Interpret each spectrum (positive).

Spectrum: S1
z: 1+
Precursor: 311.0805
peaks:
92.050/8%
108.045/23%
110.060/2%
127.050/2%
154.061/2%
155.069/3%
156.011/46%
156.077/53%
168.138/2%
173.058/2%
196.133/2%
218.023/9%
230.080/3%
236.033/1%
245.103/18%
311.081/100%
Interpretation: Neutral formula C12H14N4O4S ([M+H]+); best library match Sulfadimethoxine, SMILES COc1cc(NS(=O)(=O)c2ccc(N)cc2)nc(OC)n1. It comes off at 228 s.

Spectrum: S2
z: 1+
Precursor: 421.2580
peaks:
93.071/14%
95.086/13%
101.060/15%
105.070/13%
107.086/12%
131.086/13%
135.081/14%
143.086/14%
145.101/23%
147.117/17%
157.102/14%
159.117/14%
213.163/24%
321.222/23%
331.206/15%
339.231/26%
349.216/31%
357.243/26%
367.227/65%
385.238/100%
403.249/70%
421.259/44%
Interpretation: Fragment formulas: 403.249 C24H35O5+, 385.238 C24H33O4+, 367.227 C24H31O3+, 349.216 C24H29O2+. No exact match. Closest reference: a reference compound, CC(CCC(=O)O)C1CCC2C3C(=O)C(O)C4CC(O)CCC4(C)C3CCC12C ([M+H]+ 407.2792), shifted by +13.9793 (+O -H2). Likely C24H36O6, observed as [M+H]+. The formula is firmer than the structure. It comes off at 226 s.

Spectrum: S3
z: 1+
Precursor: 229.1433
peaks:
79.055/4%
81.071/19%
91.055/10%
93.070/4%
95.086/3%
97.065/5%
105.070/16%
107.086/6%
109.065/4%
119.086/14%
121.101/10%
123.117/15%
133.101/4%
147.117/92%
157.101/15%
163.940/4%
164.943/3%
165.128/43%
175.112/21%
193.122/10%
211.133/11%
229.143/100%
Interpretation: Assigned ions: 175.112 C12H15O+, 165.128 C11H17O+, 147.117 C11H15+, 81.071 C6H9+. [M+H]+ of C12H20O4. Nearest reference: FA 12:2;O2; the fit is partial. Belongs to fatty acid. It comes off at 219 s.

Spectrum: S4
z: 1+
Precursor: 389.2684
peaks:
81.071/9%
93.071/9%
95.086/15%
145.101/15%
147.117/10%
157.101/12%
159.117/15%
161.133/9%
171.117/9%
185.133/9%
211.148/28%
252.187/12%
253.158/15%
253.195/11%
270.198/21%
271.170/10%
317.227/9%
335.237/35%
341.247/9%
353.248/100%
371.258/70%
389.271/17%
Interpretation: Main product ions: 371.258 C24H35O3+, 353.248 C24H33O2+, 335.237 C24H31O+, 211.148 C16H19+. Ion formula C24H37O4+; adduct and structure open. Likely class: Steroids and steroid derivatives. (p = 1.00). It comes off at 242 s.

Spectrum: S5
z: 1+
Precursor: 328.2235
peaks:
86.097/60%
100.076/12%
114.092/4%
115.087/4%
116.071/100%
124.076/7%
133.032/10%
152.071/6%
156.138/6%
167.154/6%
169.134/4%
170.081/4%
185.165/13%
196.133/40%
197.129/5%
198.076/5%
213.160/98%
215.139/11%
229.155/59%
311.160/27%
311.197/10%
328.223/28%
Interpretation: Assigned ions: 229.155 C11H21N2O3+, 213.160 C11H21N2O2+, 116.071 C5H10NO2+, 86.097 C5H12N+. Ion C16H30N3O4+, likely [M+H]+ of C16H29N3O4; structure open. Likely class: Carboxylic acids and derivatives. (p = 0.96). It comes off at 25 s.
Candidates for C16H29N3O4 [M+H]+, with the chance of each: Val-Leu-Pro, CC(C)CC(NC(=O)C(N)C(C)C)C(=O)N1CCCC1C(=O)O (0.15); Val-Ile-Pro, CCC(C)C(NC(=O)C(N)C(C)C)C(=O)N1CCCC1C(=O)O (0.10); Ile-Val-Pro, CCC(C)C(N)C(=O)NC(C(=O)N1CCCC1C(=O)O)C(C)C (0.05); Leu-Val-Pro, CC(C)CC(N)C(=O)NC(C(=O)N1CCCC1C(=O)O)C(C)C (0.05); not listed (0.65)

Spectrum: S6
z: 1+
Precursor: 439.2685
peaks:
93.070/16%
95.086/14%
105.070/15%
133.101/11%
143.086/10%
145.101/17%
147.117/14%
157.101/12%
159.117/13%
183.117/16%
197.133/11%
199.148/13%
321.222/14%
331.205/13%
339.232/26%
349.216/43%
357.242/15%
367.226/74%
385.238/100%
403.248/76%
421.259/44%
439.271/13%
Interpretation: Fragment formulas: 421.259 C24H37O6+, 403.248 C24H35O5+, 385.238 C24H33O4+, 367.226 C24H31O3+. Level 3: related to the [M+H]+ ion of a known compound, CC(CCC(=O)O)C1CCC2C3C(=O)C(O)C4CC(O)CCC4(C)C3CCC12C, with +O2 (+31.9898 Da). Likely C24H38O7, observed as [M+H]+. The scaffold is a hypothesis. It comes off at 237 s.

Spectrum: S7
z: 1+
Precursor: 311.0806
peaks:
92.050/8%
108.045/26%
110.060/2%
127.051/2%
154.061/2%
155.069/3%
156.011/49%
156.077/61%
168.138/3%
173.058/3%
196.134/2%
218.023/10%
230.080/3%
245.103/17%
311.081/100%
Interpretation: Assigned ions: 156.077 C6H10N3O2+, 156.011 C6H6NO2S+, 108.045 C6H6NO+. C12H14N4O4S, seen as [M+H]+. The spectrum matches Sulfadimethoxine, COc1cc(NS(=O)(=O)c2ccc(N)cc2)nc(OC)n1 (MSI level 2). Compound class: Benzene and substituted derivatives. It comes off at 218 s.

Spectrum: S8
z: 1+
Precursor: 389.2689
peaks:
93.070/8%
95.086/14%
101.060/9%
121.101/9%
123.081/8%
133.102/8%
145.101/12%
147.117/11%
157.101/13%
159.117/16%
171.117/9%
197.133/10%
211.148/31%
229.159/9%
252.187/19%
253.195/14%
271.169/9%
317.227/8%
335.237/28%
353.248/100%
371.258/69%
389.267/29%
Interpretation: Peaks explained: 371.258 C24H35O3+, 353.248 C24H33O2+, 211.148 C16H19+. Ion formula C24H37O4+; adduct and structure open. (p = 1.00). It comes off at 247 s.

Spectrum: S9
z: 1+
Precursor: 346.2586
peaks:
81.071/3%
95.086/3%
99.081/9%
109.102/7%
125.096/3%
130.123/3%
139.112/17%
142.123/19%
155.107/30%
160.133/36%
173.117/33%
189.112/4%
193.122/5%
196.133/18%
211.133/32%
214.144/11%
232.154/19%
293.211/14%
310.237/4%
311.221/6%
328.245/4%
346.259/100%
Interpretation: Peaks explained: 232.154 C11H22NO4+, 173.117 C9H17O3+, 160.133 C8H18NO2+, 155.107 C9H15O2+, 142.123 C8H16NO+, 139.112 C9H15O+. Ion C18H36NO5+, likely [M+H]+ of C18H35NO5; structure open. (p = 0.89). It comes off at 230 s.

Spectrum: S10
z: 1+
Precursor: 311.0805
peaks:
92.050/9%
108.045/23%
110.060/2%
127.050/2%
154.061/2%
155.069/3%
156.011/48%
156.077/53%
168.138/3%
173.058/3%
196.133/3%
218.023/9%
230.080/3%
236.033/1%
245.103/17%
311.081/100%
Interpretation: Fragment formulas: 245.103 C12H13N4O2+, 218.023 C6H8N3O4S+, 156.077 C6H10N3O2+, 156.011 C6H6NO2S+, 108.045 C6H6NO+, 92.050 C6H6N+. Neutral formula C12H14N4O4S ([M+H]+); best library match Sulfadimethoxine, SMILES c1c(NS(=O)(=O)c2ccc(N)cc2)nc(OC)nc1OC. (Benzenoids / Benzene and substituted derivatives). It comes off at 233 s.

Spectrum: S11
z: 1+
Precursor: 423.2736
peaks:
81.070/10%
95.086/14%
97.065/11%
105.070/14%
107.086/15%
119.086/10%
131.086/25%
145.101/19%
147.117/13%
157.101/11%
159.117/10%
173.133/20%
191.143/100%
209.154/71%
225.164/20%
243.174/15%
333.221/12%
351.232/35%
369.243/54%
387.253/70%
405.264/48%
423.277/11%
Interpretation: Assigned ions: 387.253 C24H35O4+, 209.154 C13H21O2+, 191.143 C13H19O+. Ion formula C24H39O6+; adduct and structure open. (p = 0.98). It comes off at 242 s.

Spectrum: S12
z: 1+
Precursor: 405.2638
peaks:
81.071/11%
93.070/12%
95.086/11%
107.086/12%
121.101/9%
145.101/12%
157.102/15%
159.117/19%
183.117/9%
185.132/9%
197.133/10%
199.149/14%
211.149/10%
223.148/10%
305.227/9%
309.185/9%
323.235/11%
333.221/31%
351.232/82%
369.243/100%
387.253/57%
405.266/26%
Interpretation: Assigned ions: 387.253 C24H35O4+, 369.243 C24H33O3+, 351.232 C24H31O2+, 333.221 C24H29O+, 159.117 C12H15+, 157.102 C12H13+. Ion formula C24H37O5+; adduct and structure open. Likely class: Steroids and steroid derivatives. (p = 1.00). It comes off at 247 s.

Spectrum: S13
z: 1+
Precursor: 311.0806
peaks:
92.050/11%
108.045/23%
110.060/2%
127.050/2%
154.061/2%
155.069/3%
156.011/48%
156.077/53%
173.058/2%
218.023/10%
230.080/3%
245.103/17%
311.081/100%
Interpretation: Peaks explained: 156.077 C6H10N3O2+, 156.011 C6H6NO2S+. C12H14N4O4S, seen as [M+H]+. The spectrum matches Sulfadimethoxine, COc1cc(NS(=O)(=O)c2ccc(N)cc2)nc(OC)n1 (MSI level 2). It comes off at 244 s.

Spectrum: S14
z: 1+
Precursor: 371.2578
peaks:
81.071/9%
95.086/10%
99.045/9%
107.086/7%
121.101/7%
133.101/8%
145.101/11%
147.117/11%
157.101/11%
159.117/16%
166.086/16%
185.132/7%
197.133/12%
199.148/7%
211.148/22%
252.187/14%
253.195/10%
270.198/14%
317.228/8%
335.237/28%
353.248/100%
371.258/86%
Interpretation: Main product ions: 353.248 C24H33O2+, 335.237 C24H31O+. Ion formula C24H35O3+; adduct and structure open. Likely class: Steroids and steroid derivatives. (p = 1.00). It comes off at 244 s.

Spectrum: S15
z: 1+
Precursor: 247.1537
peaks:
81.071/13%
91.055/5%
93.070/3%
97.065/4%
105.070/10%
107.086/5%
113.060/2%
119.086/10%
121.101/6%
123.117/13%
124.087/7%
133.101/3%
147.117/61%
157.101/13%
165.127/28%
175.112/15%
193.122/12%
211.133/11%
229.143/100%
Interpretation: Fragments: 229.143 C12H21O4+, 165.127 C11H17O+, 147.117 C11H15+. Ion C12H23O5+, likely [M+H]+ of C12H22O5; structure open. (p = 1.00). It comes off at 229 s.
Candidates for C12H22O5 [M+H]+, with the chance of each: 3-hydroxydodecanedioic acid, O=C(O)CCCCCCCCC(O)CC(=O)O (0.43); 6-hydroxydodecanedioic acid, O=C(O)CCCCCC(O)CCCCC(=O)O (0.08); 5-hydroxydodecanedioic acid, O=C(O)CCCCCCC(O)CCCC(=O)O (0.05); not listed (0.44)

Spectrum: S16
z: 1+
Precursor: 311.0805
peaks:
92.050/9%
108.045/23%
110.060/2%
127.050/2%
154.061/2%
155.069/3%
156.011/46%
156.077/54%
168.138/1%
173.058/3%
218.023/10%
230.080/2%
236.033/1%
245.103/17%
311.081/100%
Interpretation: Peaks explained: 156.077 C6H10N3O2+, 156.011 C6H6NO2S+, 108.045 C6H6NO+. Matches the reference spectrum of Sulfadimethoxine. Formula C12H14N4O4S, ion [M+H]+, structure COc1cc(NS(=O)(=O)c2ccc(N)cc2)nc(OC)n1. It comes off at 223 s.

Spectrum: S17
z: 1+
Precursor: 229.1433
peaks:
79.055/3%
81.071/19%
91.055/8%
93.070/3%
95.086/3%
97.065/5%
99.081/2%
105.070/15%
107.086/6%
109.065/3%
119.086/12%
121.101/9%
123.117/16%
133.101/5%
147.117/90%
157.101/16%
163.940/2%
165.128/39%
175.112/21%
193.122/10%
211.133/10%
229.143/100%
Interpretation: Fragment formulas: 175.112 C12H15O+, 165.128 C11H17O+, 147.117 C11H15+, 81.071 C6H9+. Tentative: FA 12:2;O2 (C12H20O4, [M+H]+). Belongs to fatty acid. It comes off at 224 s.

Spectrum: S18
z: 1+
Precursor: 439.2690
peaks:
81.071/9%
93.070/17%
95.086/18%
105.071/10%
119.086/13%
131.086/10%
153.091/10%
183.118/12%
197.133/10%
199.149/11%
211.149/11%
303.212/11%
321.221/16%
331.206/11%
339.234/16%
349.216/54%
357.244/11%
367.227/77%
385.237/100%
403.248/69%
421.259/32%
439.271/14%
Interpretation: Assigned ions: 421.259 C24H37O6+, 403.248 C24H35O5+, 385.237 C24H33O4+, 367.227 C24H31O3+, 349.216 C24H29O2+, 95.086 C7H11+. Ion C24H39O7+, likely [M+H]+ of C24H38O7; structure open. Likely class: Steroids and steroid derivatives. (p = 0.96). It comes off at 247 s.

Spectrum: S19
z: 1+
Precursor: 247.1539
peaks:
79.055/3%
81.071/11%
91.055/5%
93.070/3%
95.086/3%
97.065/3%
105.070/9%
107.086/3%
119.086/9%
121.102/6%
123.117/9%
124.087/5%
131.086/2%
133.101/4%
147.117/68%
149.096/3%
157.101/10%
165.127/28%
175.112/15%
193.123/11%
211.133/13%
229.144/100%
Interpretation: Peaks explained: 229.144 C12H21O4+, 165.127 C11H17O+, 147.117 C11H15+. Ion C12H23O5+, likely [M+H]+ of C12H22O5; structure open. (p = 1.00). It comes off at 224 s.
Candidates for C12H22O5 [M+H]+, with the chance of each: 3-hydroxydodecanedioic acid, O=C(O)CCCCCCCCC(O)CC(=O)O (0.43); 6-hydroxydodecanedioic acid, O=C(O)CCCCCC(O)CCCCC(=O)O (0.08); 5-hydroxydodecanedioic acid, O=C(O)CCCCCCC(O)CCCC(=O)O (0.05); not listed (0.44)

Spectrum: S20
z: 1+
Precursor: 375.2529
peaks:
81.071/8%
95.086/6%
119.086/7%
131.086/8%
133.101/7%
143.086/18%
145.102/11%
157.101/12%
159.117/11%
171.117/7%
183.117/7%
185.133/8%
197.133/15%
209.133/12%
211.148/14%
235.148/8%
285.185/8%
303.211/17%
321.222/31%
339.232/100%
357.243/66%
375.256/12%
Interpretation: C23H34O4, [M+H]+: Digitoxigenin or an isomer (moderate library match). C1(O)CCC2(C)C(CCC3C2CCC2(C)C(C4=CC(=O)OC4)CCC32O)C1. (Steroids and steroid derivatives). It comes off at 245 s.

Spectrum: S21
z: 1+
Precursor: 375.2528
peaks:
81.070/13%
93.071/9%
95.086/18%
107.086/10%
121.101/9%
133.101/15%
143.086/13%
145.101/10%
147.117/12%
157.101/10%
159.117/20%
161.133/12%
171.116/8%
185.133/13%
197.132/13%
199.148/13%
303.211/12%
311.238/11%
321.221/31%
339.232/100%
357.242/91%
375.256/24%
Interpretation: Main product ions: 357.242 C23H33O3+, 339.232 C23H31O2+. [M+H]+ of C23H34O4. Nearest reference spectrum Digitoxigenin, C12(C)CCC(O)CC1CCC1C2CCC2(C)C(C3=CC(=O)OC3)CCC12O; the fit is partial, so an isomer is as likely. It comes off at 240 s.

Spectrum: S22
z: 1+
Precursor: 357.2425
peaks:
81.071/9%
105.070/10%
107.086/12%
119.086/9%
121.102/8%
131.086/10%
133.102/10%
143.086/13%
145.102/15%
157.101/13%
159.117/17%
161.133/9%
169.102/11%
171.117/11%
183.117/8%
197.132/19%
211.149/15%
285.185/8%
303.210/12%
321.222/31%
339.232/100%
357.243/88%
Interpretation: Main product ions: 339.232 C23H31O2+, 321.222 C23H29O+, 211.149 C16H19+, 197.132 C15H17+, 159.117 C12H15+, 145.102 C11H13+. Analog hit: 6a,12a-Dihydroxylithocholic acid | CC(CCC(=O)O)C1CCC2C3CC(O)C4CC(O)CCC4(C)C3CC(O)C12C | [M+H-2H2O]+ | delta -16.0313 | -CH4. That gives C23H33O3+. The link is tentative. Co-elutes with S20, which gives this ion as a fragment: possibly formed in the source. It comes off at 242 s.

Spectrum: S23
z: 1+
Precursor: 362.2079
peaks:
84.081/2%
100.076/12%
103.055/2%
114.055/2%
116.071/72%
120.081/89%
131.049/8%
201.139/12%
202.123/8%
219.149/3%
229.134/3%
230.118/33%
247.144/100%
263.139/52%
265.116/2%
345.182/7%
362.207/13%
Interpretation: Assigned ions: 263.139 C14H19N2O3+, 247.144 C14H19N2O2+, 230.118 C14H16NO2+, 201.139 C13H17N2+, 120.081 C8H10N+, 116.071 C5H10NO2+. Ion C19H28N3O4+, likely [M+H]+ of C19H27N3O4; structure open. Likely class: Carboxylic acids and derivatives. (p = 0.98). It comes off at 21 s.
Candidates for C19H27N3O4 [M+H]+, with the chance of each: NCCCCC(=O)NC(Cc1ccccc1)C(=O)N1CCCC1C(=O)O (in silico) (0.17); Val-Phe-Pro, CC(C)C(N)C(=O)NC(Cc1ccccc1)C(=O)N1CCCC1C(=O)O (0.04); not listed (0.79)

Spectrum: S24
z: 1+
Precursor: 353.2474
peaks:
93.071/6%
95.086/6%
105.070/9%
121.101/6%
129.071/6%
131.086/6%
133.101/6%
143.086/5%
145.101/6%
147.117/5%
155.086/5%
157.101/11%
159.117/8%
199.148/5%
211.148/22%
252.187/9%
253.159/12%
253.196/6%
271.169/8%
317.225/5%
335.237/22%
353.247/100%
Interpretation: Peaks explained: 335.237 C24H31O+, 253.159 C18H21O+, 211.148 C16H19+, 159.117 C12H15+, 157.101 C12H13+, 105.070 C8H9+. Ion formula C24H33O2+; adduct and structure open. Likely class: Steroids and steroid derivatives. Possibly formed in the source. (p = 1.00). It comes off at 240 s.

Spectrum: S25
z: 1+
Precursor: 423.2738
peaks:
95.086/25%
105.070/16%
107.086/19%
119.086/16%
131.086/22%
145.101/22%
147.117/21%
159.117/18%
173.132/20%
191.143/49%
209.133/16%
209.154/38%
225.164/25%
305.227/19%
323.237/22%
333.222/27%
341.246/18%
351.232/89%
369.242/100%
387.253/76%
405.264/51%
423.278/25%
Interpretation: Peaks explained: 369.242 C24H33O3+, 351.232 C24H31O2+. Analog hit: 3a-7,12-diketo-cholanic-acid | CC(CCC(=O)O)C1CCC2C3C(=O)CC4CC(O)CCC4(C)C3CC(=O)C12C | [M+H]+ | delta +18.0106 | +H2O. Ion formula C24H39O6+. The link is tentative. It comes off at 247 s.

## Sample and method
Source: Mus musculus
Mass spectrometer: Q Exactive
Study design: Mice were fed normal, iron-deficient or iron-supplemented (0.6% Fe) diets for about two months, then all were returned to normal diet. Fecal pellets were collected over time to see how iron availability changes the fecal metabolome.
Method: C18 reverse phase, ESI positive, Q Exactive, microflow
Extract: methanol-water (4:1)
Health: healthy
Material: feces
Diet phase: returned to normal diet
Time: day 26
Treatment: iron-supplemented diet (0.6% Fe)
Project: 09182020 Mouse diet study microflow
